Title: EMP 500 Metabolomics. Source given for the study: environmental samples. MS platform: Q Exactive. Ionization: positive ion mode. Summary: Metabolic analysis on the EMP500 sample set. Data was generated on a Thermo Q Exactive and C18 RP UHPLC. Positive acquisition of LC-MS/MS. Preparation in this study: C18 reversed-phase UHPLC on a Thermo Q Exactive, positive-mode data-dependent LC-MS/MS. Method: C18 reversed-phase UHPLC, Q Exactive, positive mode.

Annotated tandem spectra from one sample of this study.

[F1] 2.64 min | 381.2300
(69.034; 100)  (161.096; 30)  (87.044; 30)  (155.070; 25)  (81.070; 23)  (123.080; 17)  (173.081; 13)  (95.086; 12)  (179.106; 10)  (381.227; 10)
Formula only (level 4): ion C18H37O6S+; adduct uncertain.
Fragment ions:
69.034 C4H5O+
81.070 C6H9+
87.044 C4H7O2+
95.086 C7H11+
123.080 C8H11O+
155.070 C8H11O3+
161.096 C11H13O+
173.081 C8H13O4+
179.106 C11H15O2+
381.227 C18H37O6S+ (precursor)

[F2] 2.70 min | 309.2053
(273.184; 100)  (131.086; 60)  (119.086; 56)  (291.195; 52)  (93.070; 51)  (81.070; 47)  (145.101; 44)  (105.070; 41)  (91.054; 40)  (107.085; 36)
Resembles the [M+H-H2O]+ spectrum of FA 18:2;O3 (m/z 311.2217); the precursor differs by -H2. 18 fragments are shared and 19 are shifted. Ion formula C18H29O4+. The formula is firmer than the structure.
Fragment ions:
81.070 C6H9+
91.054 C7H7+
93.070 C7H9+
105.070 C8H9+
107.085 C8H11+
119.086 C9H11+ (C9H18O4 lost)
131.086 C10H11+ (C8H18O4 lost)
145.101 C11H13+ (C7H16O4 lost)
273.184 C18H25O2+ (2 H2O lost)
291.195 C18H27O3+ (H2O lost)

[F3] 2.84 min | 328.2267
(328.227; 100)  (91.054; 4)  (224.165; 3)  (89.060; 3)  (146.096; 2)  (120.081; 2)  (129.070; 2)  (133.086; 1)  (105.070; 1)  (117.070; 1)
The ion is C21H30NO2+.
Fragment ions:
91.054 C7H7+
105.070 C8H9+
117.070 C9H9+
120.081 C8H10N+
129.070 C10H9+ (C11H21NO2 lost)
146.096 C10H12N+ (C11H18O2 lost)
224.165 C13H22NO2+ (C8H8 lost)
328.227 C21H30NO2+ (precursor)

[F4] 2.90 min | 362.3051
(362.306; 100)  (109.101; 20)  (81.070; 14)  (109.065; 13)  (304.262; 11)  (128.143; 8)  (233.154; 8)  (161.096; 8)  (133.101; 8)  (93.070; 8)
Tentative composition C23H40NO2+.
Fragment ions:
81.070 C6H9+
93.070 C7H9+
109.065 C7H9O+
109.101 C8H13+
128.143 C8H18N+
133.101 C10H13+
161.096 C11H13O+
233.154 C15H21O2+ (C8H19N lost)
362.306 C23H40NO2+ (precursor)

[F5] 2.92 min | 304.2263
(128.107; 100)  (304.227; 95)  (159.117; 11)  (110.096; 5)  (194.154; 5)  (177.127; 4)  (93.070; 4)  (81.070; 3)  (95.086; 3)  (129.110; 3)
The ion is C19H30NO2+.
Fragment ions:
110.096 C7H12N+ (C12H18O2 lost)
128.107 C7H14NO+ (C12H16O lost)
159.117 C12H15+ (C7H15NO2 lost)
177.127 C12H17O+ (C7H13NO lost)
194.154 C12H20NO+ (C7H10O lost)
304.227 C19H30NO2+ (precursor)

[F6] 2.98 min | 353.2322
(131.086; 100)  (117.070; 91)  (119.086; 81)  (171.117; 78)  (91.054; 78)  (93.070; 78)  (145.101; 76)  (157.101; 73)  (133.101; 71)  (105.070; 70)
Ion C20H33O5+, likely [M+H]+ of C20H32O5; structure open.
Fragment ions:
91.054 C7H7+
93.070 C7H9+
105.070 C8H9+
117.070 C9H9+
119.086 C9H11+
131.086 C10H11+
133.101 C10H13+
145.101 C11H13+
157.101 C12H13+ (C8H20O5 lost)
171.117 C13H15+ (C7H18O5 lost)

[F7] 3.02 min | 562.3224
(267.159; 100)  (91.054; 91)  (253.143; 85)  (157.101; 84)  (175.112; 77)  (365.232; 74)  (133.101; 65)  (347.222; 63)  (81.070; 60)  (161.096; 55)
Ion C27H48NO11+, likely [M+NH4]+ of C27H44O11; structure open.
Fragment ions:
81.070 C6H9+
91.054 C7H7+
133.101 C10H13+
157.101 C12H13+
161.096 C11H13O+
175.112 C12H15O+
253.143 C14H21O4+
267.159 C15H23O4+
365.232 C21H33O5+ (C6H15NO6 lost)

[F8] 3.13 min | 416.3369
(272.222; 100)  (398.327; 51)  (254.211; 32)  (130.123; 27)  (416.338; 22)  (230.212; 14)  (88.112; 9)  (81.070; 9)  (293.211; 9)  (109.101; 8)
Ion C23H46NO5+, likely [M+H]+ of C23H45NO5; structure open.
Fragment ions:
81.070 C6H9+
88.112 C5H14N+
109.101 C8H13+
130.123 C7H16NO+
230.212 C13H28NO2+ (C10H18O3 lost)
254.211 C15H28NO2+ (C8H18O3 lost)
272.222 C15H30NO3+ (C8H16O2 lost)
398.327 C23H44NO4+ (H2O lost)
416.338 C23H46NO5+ (precursor)
